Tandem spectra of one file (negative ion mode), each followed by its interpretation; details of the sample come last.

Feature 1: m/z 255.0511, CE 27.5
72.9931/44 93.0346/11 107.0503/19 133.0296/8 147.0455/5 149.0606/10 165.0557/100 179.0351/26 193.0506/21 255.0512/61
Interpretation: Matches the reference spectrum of Piscidic Acid. Formula C11H12O7, ion [M-H]-, structure O=C(O)C(O)C(O)(Cc1ccc(O)cc1)C(=O)O. (Phenylpropanoic acids).
Fragment ions: m/z 72.9931 C2HO3-; m/z 93.0346 C6H5O- from *c1ccc(O)cc1; m/z 107.0503 C7H7O- from *Cc1ccc(O)cc1; m/z 133.0296 C8H5O2-; m/z 147.0455 C9H7O2-; m/z 149.0606 C9H9O2-; m/z 165.0557 C9H9O3-; m/z 179.0351 C9H7O4- from *C(O)(Cc1ccc(O)cc1)C(=O)O; m/z 193.0506 C10H9O4-; m/z 255.0512 C11H11O7- (precursor)

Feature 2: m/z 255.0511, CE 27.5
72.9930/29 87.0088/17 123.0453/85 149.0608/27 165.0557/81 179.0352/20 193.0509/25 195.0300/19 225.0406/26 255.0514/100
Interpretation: The ion is C11H11O7-. Likely class: Phenylpropanoic acids.
Fragment ions: m/z 72.9930 C2HO3-; m/z 87.0088 C3H3O3-; m/z 123.0453 C7H7O2-; m/z 149.0608 C9H9O2-; m/z 165.0557 C9H9O3-; m/z 179.0352 C9H7O4-; m/z 193.0509 C10H9O4-; m/z 195.0300 C9H7O5-; m/z 225.0406 C10H9O6-; m/z 255.0514 C11H11O7- (precursor)

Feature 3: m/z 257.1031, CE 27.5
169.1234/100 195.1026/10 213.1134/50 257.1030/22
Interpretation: Likely formula C12H18O6 ([M-H]-, ion C12H17O6-).
Fragment ions: m/z 169.1234 C10H17O2-; m/z 195.1026 C11H15O3-; m/z 213.1134 C11H17O4-; m/z 257.1030 C12H17O6- (precursor)

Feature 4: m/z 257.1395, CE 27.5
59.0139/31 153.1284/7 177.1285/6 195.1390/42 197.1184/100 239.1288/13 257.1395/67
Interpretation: The ion is C13H21O5-. Likely class: Hydroxy acids and derivatives.
Fragment ions: m/z 59.0139 C2H3O2-; m/z 153.1284 C10H17O-; m/z 177.1285 C12H17O-; m/z 195.1390 C12H19O2-; m/z 197.1184 C11H17O3-; m/z 239.1288 C13H19O4-; m/z 257.1395 C13H21O5- (precursor)

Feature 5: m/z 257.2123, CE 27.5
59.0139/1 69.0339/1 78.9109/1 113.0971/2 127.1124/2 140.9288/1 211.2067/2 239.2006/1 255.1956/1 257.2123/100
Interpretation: The ion is C15H29O3-. Likely class: Fatty Acyls.
Fragment ions: m/z 59.0139 C2H3O2-; m/z 69.0339 C4H5O-; m/z 113.0971 C7H13O-; m/z 127.1124 C8H15O-; m/z 211.2067 C14H27O-; m/z 257.2123 C15H29O3- (precursor)

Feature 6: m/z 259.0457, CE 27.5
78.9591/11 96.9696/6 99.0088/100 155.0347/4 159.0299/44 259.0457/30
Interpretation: Tentative composition C10H11O8-.
Fragment ions: m/z 99.0088 C4H3O3-; m/z 159.0299 C6H7O5-; m/z 259.0457 C10H11O8- (precursor)

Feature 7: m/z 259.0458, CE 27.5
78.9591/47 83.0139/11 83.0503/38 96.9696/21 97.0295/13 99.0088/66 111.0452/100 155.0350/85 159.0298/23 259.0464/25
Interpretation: The ion is C10H11O8-.
Fragment ions: m/z 83.0139 C4H3O2-; m/z 83.0503 C5H7O-; m/z 97.0295 C5H5O2-; m/z 99.0088 C4H3O3-; m/z 111.0452 C6H7O2-; m/z 155.0350 C7H7O4-; m/z 159.0298 C6H7O5-; m/z 259.0464 C10H11O8- (precursor)

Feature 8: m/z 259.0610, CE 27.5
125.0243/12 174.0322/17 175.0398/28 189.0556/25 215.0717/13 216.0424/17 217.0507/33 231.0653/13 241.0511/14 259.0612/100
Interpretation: The ion is C14H11O5-.
Fragment ions: m/z 125.0243 C6H5O3-; m/z 174.0322 C10H6O3-•; m/z 175.0398 C10H7O3-; m/z 189.0556 C11H9O3-; m/z 215.0717 C13H11O3-; m/z 216.0424 C12H8O4-•; m/z 217.0507 C12H9O4-; m/z 241.0511 C14H9O4-; m/z 259.0612 C14H11O5- (precursor)

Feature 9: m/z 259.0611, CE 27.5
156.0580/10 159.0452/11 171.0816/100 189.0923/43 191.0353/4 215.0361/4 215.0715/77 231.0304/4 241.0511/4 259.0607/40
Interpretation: The ion is C14H11O5-.
Fragment ions: m/z 159.0452 C10H7O2-; m/z 171.0816 C12H11O-; m/z 191.0353 C10H7O4-; m/z 215.0361 C12H7O4-; m/z 215.0715 C13H11O3-; m/z 259.0607 C14H11O5- (precursor)

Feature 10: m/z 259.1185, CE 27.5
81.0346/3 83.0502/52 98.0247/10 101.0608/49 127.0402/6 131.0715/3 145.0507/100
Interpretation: Likely formula C12H20O6 ([M-H]-, ion C12H19O6-).
Fragment ions: m/z 83.0502 C5H7O-; m/z 101.0608 C5H9O2-; m/z 127.0402 C6H7O3-; m/z 145.0507 C6H9O4-
Chance of each structure for C12H20O6 [M-H]-: CCCC(CC(=O)O)OC(=O)CCCCC(=O)O (in silico) (0.08); CC(CCO)CC1(O)OC(=O)CCCCC(=O)O1 (0.08); 6-(5-carboxypentoxy)-6-oxohexanoic acid, O=C(O)CCCCCOC(=O)CCCCC(=O)O (0.08); 2-hydroxy-2-(5-hydroxypentan-2-yl)-1,3-dioxonane-4,9-dione, CC(CCCO)C1(O)OC(=O)CCCCC(=O)O1 (0.07); not listed (0.69)

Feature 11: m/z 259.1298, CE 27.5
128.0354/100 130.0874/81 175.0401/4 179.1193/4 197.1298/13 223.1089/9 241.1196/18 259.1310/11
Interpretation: The ion is C11H19N2O5-. Likely class: Carboxylic acids and derivatives.
Fragment ions: m/z 128.0354 C5H6NO3-; m/z 130.0874 C6H12NO2-; m/z 197.1298 C10H17N2O2-; m/z 223.1089 C11H15N2O3-; m/z 241.1196 C11H17N2O4-; m/z 259.1310 C11H19N2O5- (precursor)

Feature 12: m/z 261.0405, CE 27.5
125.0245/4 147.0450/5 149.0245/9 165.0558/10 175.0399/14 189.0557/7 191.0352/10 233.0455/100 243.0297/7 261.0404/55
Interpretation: The ion is C13H9O6-.
Fragment ions: m/z 125.0245 C6H5O3-; m/z 147.0450 C9H7O2-; m/z 149.0245 C8H5O3-; m/z 175.0399 C10H7O3-; m/z 189.0557 C11H9O3-; m/z 191.0352 C10H7O4-; m/z 233.0455 C12H9O5-; m/z 243.0297 C13H7O5-; m/z 261.0404 C13H9O6- (precursor)

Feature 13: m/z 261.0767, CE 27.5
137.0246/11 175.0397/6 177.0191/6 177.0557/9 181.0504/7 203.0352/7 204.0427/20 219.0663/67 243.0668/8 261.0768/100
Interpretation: The ion is C14H13O5-.
Fragment ions: m/z 137.0246 C7H5O3-; m/z 175.0397 C10H7O3-; m/z 177.0191 C9H5O4-; m/z 177.0557 C10H9O3-; m/z 181.0504 C9H9O4-; m/z 203.0352 C11H7O4-; m/z 204.0427 C11H8O4-•; m/z 219.0663 C12H11O4-; m/z 243.0668 C14H11O4-; m/z 261.0768 C14H13O5- (precursor)

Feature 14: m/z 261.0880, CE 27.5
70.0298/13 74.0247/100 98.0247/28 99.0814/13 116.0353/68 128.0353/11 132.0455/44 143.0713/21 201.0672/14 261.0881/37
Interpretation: The ion is C13H13N2O4-.
Fragment ions: m/z 70.0298 C3H4NO-; m/z 74.0247 C2H4NO2-; m/z 98.0247 C4H4NO2-; m/z 116.0353 C4H6NO3-; m/z 128.0353 C5H6NO3-; m/z 132.0455 C8H6NO-; m/z 201.0672 C11H9N2O2-; m/z 261.0881 C13H13N2O4- (precursor)

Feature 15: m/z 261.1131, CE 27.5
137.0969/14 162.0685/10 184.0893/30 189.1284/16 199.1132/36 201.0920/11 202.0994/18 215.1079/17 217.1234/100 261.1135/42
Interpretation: The ion is C15H17O4-.
Fragment ions: m/z 137.0969 C9H13O-; m/z 162.0685 C10H10O2-•; m/z 184.0893 C13H12O-•; m/z 189.1284 C13H17O-; m/z 199.1132 C14H15O-; m/z 201.0920 C13H13O2-; m/z 202.0994 C13H14O2-•; m/z 215.1079 C14H15O2-; m/z 217.1234 C14H17O2-; m/z 261.1135 C15H17O4- (precursor)

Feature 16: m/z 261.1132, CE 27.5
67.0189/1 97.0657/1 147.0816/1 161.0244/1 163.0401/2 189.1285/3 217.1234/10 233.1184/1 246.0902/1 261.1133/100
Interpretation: The ion is C15H17O4-.
Fragment ions: m/z 67.0189 C4H3O-; m/z 97.0657 C6H9O-; m/z 147.0816 C10H11O-; m/z 161.0244 C9H5O3-; m/z 163.0401 C9H7O3-; m/z 189.1285 C13H17O-; m/z 217.1234 C14H17O2-; m/z 233.1184 C14H17O3-; m/z 246.0902 C14H14O4-•; m/z 261.1133 C15H17O4- (precursor)

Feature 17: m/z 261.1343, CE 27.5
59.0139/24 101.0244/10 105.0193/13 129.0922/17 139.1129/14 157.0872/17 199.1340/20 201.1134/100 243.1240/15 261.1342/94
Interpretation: The ion is C12H21O6-.
Fragment ions: m/z 59.0139 C2H3O2-; m/z 101.0244 C4H5O3-; m/z 105.0193 C3H5O4-; m/z 129.0922 C7H13O2-; m/z 139.1129 C9H15O-; m/z 157.0872 C8H13O3-; m/z 199.1340 C11H19O3-; m/z 201.1134 C10H17O4-; m/z 243.1240 C12H19O5-; m/z 261.1342 C12H21O6- (precursor)

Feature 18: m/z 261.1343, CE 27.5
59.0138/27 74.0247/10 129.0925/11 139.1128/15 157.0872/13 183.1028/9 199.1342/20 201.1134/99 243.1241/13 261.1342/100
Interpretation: The ion is C12H21O6-.
Fragment ions: m/z 59.0138 C2H3O2-; m/z 129.0925 C7H13O2-; m/z 139.1128 C9H15O-; m/z 157.0872 C8H13O3-; m/z 183.1028 C10H15O3-; m/z 199.1342 C11H19O3-; m/z 201.1134 C10H17O4-; m/z 243.1241 C12H19O5-; m/z 261.1342 C12H21O6- (precursor)

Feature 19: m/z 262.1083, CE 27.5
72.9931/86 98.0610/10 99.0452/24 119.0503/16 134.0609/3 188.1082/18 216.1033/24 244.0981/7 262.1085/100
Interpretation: The ion is C14H16NO4-.
Fragment ions: m/z 72.9931 C2HO3-; m/z 98.0610 C5H8NO-; m/z 99.0452 C5H7O2-; m/z 119.0503 C8H7O-; m/z 188.1082 C12H14NO-; m/z 216.1033 C13H14NO2-; m/z 244.0981 C14H14NO3-; m/z 262.1085 C14H16NO4- (precursor)

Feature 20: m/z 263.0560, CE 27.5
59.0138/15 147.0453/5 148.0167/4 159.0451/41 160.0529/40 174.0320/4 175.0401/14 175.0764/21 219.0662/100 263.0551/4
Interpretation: Likely formula C13H12O6 ([M-H]-, ion C13H11O6-).
Fragment ions: m/z 59.0138 C2H3O2-; m/z 147.0453 C9H7O2-; m/z 159.0451 C10H7O2-; m/z 160.0529 C10H8O2-•; m/z 175.0401 C10H7O3-; m/z 175.0764 C11H11O2-; m/z 219.0662 C12H11O4-; m/z 263.0551 C13H11O6- (precursor)

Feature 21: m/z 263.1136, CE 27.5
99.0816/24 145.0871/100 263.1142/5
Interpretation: Likely formula C11H20O7 ([M-H]-, ion C11H19O7-).
Fragment ions: m/z 99.0816 C6H11O-; m/z 145.0871 C7H13O3-; m/z 263.1142 C11H19O7- (precursor)

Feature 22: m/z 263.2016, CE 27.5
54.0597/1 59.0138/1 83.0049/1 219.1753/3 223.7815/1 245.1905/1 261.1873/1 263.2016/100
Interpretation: Likely formula C17H28O2 ([M-H]-, ion C17H27O2-).
Fragment ions: m/z 59.0138 C2H3O2-; m/z 219.1753 C15H23O-; m/z 245.1905 C17H25O-; m/z 263.2016 C17H27O2- (precursor)

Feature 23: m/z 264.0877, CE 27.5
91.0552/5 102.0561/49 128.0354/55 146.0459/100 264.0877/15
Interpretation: N-Phenylacetylglutamic acid, O=C(O)CCC(NC(=O)Cc1ccccc1)C(=O)O; C13H15NO5, [M-H]-. No standard was run. Likely class: Carboxylic acids and derivatives.
Fragment ions: m/z 91.0552 C7H7- from *Cc1ccccc1; m/z 102.0561 C4H8NO2-; m/z 128.0354 C5H6NO3-; m/z 146.0459 C5H8NO4- from *NC(CCC(=O)O)C(=O)O; m/z 264.0877 C13H14NO5- (precursor)
Chance of each structure for C13H15NO5 [M-H]-: N-Phenylacetylglutamic acid, O=C(O)CCC(NC(=O)Cc1ccccc1)C(=O)O (0.93); not listed (0.07)

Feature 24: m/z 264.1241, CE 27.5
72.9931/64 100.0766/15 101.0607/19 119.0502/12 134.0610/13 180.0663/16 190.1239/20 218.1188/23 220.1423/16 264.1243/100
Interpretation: The ion is C14H18NO4-.
Fragment ions: m/z 72.9931 C2HO3-; m/z 100.0766 C5H10NO-; m/z 101.0607 C5H9O2-; m/z 119.0502 C8H7O-; m/z 134.0610 C8H8NO-; m/z 180.0663 C9H10NO3-; m/z 190.1239 C12H16NO-; m/z 218.1188 C13H16NO2-; m/z 264.1243 C14H18NO4- (precursor)

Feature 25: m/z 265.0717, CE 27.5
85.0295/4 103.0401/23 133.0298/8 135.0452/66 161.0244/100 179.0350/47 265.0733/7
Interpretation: The ion is C13H13O6-. Likely class: Cinnamic acids and derivatives.
Fragment ions: m/z 85.0295 C4H5O2-; m/z 103.0401 C4H7O3-; m/z 133.0298 C8H5O2-; m/z 135.0452 C8H7O2-; m/z 161.0244 C9H5O3-; m/z 179.0350 C9H7O4-; m/z 265.0733 C13H13O6- (precursor)

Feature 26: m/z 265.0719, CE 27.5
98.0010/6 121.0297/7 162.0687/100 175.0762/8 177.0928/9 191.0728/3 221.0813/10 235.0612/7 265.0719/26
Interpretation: Likely formula C13H14O6 ([M-H]-, ion C13H13O6-).
Fragment ions: m/z 121.0297 C7H5O2-; m/z 162.0687 C10H10O2-•; m/z 175.0762 C11H11O2-; m/z 177.0928 C11H13O2-; m/z 221.0813 C12H13O4-; m/z 235.0612 C12H11O5-; m/z 265.0719 C13H13O6- (precursor)
Chance of each structure for C13H14O6 [M-H]-: 2-(2,4-dimethoxyphenyl)-5-oxooxolane-3-carboxylic acid, COc1ccc(C2OC(=O)CC2C(=O)O)c(OC)c1 (0.08); 2-(3,4-dimethoxyphenyl)-5-oxooxolane-3-carboxylic acid, COc1ccc(C2OC(=O)CC2C(=O)O)cc1OC (0.07); COc1cc(CC2COC(=O)C2C(=O)O)ccc1O (in silico) (0.03); not listed (0.82)

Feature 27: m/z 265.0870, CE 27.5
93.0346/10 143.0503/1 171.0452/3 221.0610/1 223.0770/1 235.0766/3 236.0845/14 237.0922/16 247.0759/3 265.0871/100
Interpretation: Likely formula C17H14O3 ([M-H]-, ion C17H13O3-).
Fragment ions: m/z 93.0346 C6H5O-; m/z 143.0503 C10H7O-; m/z 171.0452 C11H7O2-; m/z 221.0610 C15H9O2-; m/z 223.0770 C15H11O2-; m/z 235.0766 C16H11O2-; m/z 236.0845 C16H12O2-•; m/z 237.0922 C16H13O2-; m/z 247.0759 C17H11O2-; m/z 265.0871 C17H13O3- (precursor)

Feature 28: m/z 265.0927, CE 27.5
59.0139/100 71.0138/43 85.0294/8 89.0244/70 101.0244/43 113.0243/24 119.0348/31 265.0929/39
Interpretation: Likely formula C10H18O8 ([M-H]-, ion C10H17O8-). Likely class: Organooxygen compounds.
Fragment ions: m/z 59.0139 C2H3O2-; m/z 71.0138 C3H3O2-; m/z 85.0294 C4H5O2-; m/z 89.0244 C3H5O3-; m/z 101.0244 C4H5O3-; m/z 113.0243 C5H5O3-; m/z 119.0348 C4H7O4-; m/z 265.0929 C10H17O8- (precursor)
Chance of each structure for C10H18O8 [M-H]-: CC(C)(OC1OC(CO)C(O)C(O)C1O)C(=O)O (0.23); not listed (0.77)

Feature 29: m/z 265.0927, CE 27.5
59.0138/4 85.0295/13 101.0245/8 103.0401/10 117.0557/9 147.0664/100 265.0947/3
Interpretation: Tentative composition C10H17O8-.
Fragment ions: m/z 85.0295 C4H5O2-; m/z 101.0245 C4H5O3-; m/z 103.0401 C4H7O3-; m/z 117.0557 C5H9O3-; m/z 147.0664 C6H11O4-; m/z 265.0947 C10H17O8- (precursor)
Chance of each structure for C10H18O8 [M-H]-: CCC(O)C(=O)OC(C=O)C(O)C(O)C(O)CO (0.20); CC(O)CC(=O)OC(C=O)C(O)C(O)C(O)CO (0.03); not listed (0.77)

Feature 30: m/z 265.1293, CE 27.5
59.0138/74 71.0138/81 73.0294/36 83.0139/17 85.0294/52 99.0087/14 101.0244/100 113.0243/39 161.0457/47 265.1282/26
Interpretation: The ion is C11H21O7-. Likely class: Fatty Acyls.
Fragment ions: m/z 59.0138 C2H3O2-; m/z 71.0138 C3H3O2-; m/z 73.0294 C3H5O2-; m/z 83.0139 C4H3O2-; m/z 85.0294 C4H5O2-; m/z 99.0087 C4H3O3-; m/z 101.0244 C4H5O3-; m/z 113.0243 C5H5O3-; m/z 161.0457 C6H9O5-; m/z 265.1282 C11H21O7- (precursor)

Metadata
Species named by the depositors: Taxus wallichiana var. chinensis
MS platform: Q Exactive
Title: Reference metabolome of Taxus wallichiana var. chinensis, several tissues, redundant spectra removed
